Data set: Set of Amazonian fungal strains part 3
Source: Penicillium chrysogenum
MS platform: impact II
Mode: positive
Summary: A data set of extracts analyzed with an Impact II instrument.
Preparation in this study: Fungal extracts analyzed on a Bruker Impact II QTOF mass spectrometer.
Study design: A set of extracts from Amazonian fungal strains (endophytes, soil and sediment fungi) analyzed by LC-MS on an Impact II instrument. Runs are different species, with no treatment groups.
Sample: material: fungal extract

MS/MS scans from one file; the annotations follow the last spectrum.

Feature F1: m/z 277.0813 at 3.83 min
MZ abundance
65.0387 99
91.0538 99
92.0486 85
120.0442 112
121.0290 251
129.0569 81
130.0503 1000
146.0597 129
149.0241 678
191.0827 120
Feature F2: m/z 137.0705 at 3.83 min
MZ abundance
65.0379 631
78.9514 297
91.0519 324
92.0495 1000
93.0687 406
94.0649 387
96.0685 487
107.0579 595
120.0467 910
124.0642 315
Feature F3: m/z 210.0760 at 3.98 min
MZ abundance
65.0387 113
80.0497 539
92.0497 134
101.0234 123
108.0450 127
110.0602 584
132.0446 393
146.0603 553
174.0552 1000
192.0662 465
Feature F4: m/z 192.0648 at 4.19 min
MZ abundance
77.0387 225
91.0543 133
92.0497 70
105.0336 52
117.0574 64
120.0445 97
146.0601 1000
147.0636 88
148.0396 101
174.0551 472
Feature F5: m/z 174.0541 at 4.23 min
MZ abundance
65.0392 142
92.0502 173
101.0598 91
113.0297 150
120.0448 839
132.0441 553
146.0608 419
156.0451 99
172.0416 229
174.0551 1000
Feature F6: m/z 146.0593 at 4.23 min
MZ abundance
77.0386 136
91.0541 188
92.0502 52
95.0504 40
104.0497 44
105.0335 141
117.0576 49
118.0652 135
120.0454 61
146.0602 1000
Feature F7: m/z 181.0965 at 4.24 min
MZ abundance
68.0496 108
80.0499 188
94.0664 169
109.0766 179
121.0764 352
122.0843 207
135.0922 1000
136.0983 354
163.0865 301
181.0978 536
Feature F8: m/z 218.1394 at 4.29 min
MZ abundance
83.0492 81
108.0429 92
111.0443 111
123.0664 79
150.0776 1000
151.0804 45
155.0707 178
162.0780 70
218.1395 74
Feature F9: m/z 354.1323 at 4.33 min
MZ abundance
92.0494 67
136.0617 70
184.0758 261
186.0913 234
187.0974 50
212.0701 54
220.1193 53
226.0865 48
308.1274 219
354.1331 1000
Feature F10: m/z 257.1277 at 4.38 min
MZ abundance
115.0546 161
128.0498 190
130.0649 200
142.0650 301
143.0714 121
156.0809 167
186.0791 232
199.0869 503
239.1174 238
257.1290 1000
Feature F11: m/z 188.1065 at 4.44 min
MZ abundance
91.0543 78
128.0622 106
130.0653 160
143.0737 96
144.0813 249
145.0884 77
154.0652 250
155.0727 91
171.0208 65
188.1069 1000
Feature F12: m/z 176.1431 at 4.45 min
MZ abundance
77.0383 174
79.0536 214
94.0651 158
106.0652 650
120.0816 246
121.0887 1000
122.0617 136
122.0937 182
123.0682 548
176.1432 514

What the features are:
F1 (277.0813): Ion formula probably C13H13N2O5+. Class: Carboxylic acids and derivatives.
Peak formulas, by exact mass: 65.0387 C5H5+ | 91.0538 C7H7+ | 92.0486 C6H6N+ | 120.0442 C7H6NO+ | 121.0290 C7H5O2+ | 130.0503 C5H8NO3+ | 146.0597 C9H8NO+ | 149.0241 C8H5O3+ | 191.0827 C10H11N2O2+ (C3H2O3 lost)
F2 (137.0705): The ion is C7H9N2O+.
Peak formulas, by exact mass: 65.0379 C5H5+ (C2H4N2O lost) | 92.0495 C6H6N+ (CH3NO lost) | 94.0649 C6H8N+ (HNCO lost) | 124.0642 C6H8N2O+•
F3 (210.0760): Likely formula C10H11NO4 ([M+H]+, ion C10H12NO4+).
Ranked candidates for C10H11NO4 [M+H]+: 4-(2-hydroxyanilino)-4-oxobutanoic acid, O=C(O)CCC(=O)Nc1ccccc1O, p=0.39 | 4-(2-amino-5-hydroxyphenyl)-4-oxobutanoic acid, Nc1ccc(O)cc1C(=O)CCC(=O)O, p=0.05 | 3-hydroxy-4-(2-hydroxyphenyl)iminobutanoic acid, O=C(O)CC(O)C=Nc1ccccc1O, p=0.03 | something else, p=0.53
Peak formulas, by exact mass: 65.0387 C5H5+ | 80.0497 C5H6N+ | 92.0497 C6H6N+ | 101.0234 C4H5O3+ | 108.0450 C6H6NO+ | 110.0602 C6H8NO+ | 132.0446 C8H6NO+ (C2H6O3 lost) | 146.0603 C9H8NO+ (CH2O2 + H2O lost) | 174.0552 C10H8NO2+ (2 H2O lost) | 192.0662 C10H10NO3+ (H2O lost)
F4 (192.0648): Formula C10H9NO3, ion [M+H]+. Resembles (2-oxo-2,3-dihydro-1H-indol-3-yl)acetic acid (O=C(O)CC1C(=O)Nc2ccccc21) but not peak for peak; possibly an isomer.
Peak formulas, by exact mass: 77.0387 C6H5+ | 91.0543 C7H7+ | 146.0601 C9H8NO+ (CH2O2 lost) | 174.0551 C10H8NO2+ (H2O lost)
F5 (174.0541): The ion is C10H8NO2+.
Peak formulas, by exact mass: 65.0392 C5H5+ | 92.0502 C6H6N+ (C4H2O2 lost) | 120.0448 C7H6NO+ (C3H2O lost) | 132.0441 C8H6NO+ (C2H2O lost) | 146.0608 C9H8NO+ (CO lost) | 156.0451 C10H6NO+ (H2O lost) | 174.0551 C10H8NO2+ (precursor)
F6 (146.0593): The ion is C9H8NO+. May be an in-source fragment of F4.
Peak formulas, by exact mass: 77.0386 C6H5+ (C3H3NO lost) | 91.0541 C7H7+ (C2HNO lost) | 92.0502 C6H6N+ (C3H2O lost) | 104.0497 C7H6N+ (C2H2O lost) | 105.0335 C7H5O+ (C2H3N lost) | 117.0576 C8H7N+• | 118.0652 C8H8N+ (CO lost) | 120.0454 C7H6NO+ (C2H2 lost) | 146.0602 C9H8NO+ (precursor)
F7 (181.0965): The ion is C9H13N2O2+.
Peak formulas, by exact mass: 68.0496 C4H6N+ | 80.0499 C5H6N+ | 109.0766 C6H9N2+ (C3H4O2 lost) | 121.0764 C7H9N2+ (C2H4O2 lost) | 122.0843 C7H10N2+• | 135.0922 C8H11N2+ (CH2O2 lost) | 163.0865 C9H11N2O+ (H2O lost) | 181.0978 C9H13N2O2+ (precursor)
F8 (218.1394): Likely formula C11H15N5 ([M+H]+, ion C11H16N5+).
Ranked candidates for C11H15N5 [M+H]+: N6-Cyclopentyl-9-methyladenine, Cn1cnc2c(NC3CCCC3)ncnc21, p=0.43 | something else, p=0.57
Peak formulas, by exact mass: 123.0664 C5H7N4+ (C6H9N lost) | 150.0776 C6H8N5+ (C5H8 lost) | 162.0780 C7H8N5+ (C4H8 lost) | 218.1395 C11H16N5+ (precursor)
F9 (354.1323): The ion is best explained as C20H20NO5+.
Peak formulas, by exact mass: 92.0494 C6H6N+ | 184.0758 C12H10NO+ | 186.0913 C12H12NO+ | 212.0701 C13H10NO2+ | 226.0865 C14H12NO2+ | 308.1274 C19H18NO3+ (CH2O2 lost) | 354.1331 C20H20NO5+ (precursor)
F10 (257.1277): The ion is C15H17N2O2+.
Peak formulas, by exact mass: 115.0546 C9H7+ | 128.0498 C9H6N+ | 130.0649 C9H8N+ | 142.0650 C10H8N+ | 156.0809 C11H10N+ | 186.0791 C11H10N2O+• | 199.0869 C12H11N2O+ (C3H6O lost) | 239.1174 C15H15N2O+ (H2O lost) | 257.1290 C15H17N2O2+ (precursor)
F11 (188.1065): The ion is C12H14NO+.
Peak formulas, by exact mass: 91.0543 C7H7+ (C5H7NO lost) | 128.0622 C10H8+• | 130.0653 C9H8N+ (C3H6O lost) | 143.0737 C10H9N+• | 144.0813 C10H10N+ (C2H4O lost) | 145.0884 C10H11N+• | 154.0652 C11H8N+ (CH6O lost) | 155.0727 C11H9N+• | 188.1069 C12H14NO+ (precursor)
F12 (176.1431): The ion is C12H18N+.
Peak formulas, by exact mass: 77.0383 C6H5+ (C6H13N lost) | 79.0536 C6H7+ (C6H11N lost) | 94.0651 C6H8N+ (C6H10 lost) | 106.0652 C7H8N+ (C5H10 lost) | 120.0816 C8H10N+ (C4H8 lost) | 121.0887 C8H11N+• | 176.1432 C12H18N+ (precursor)
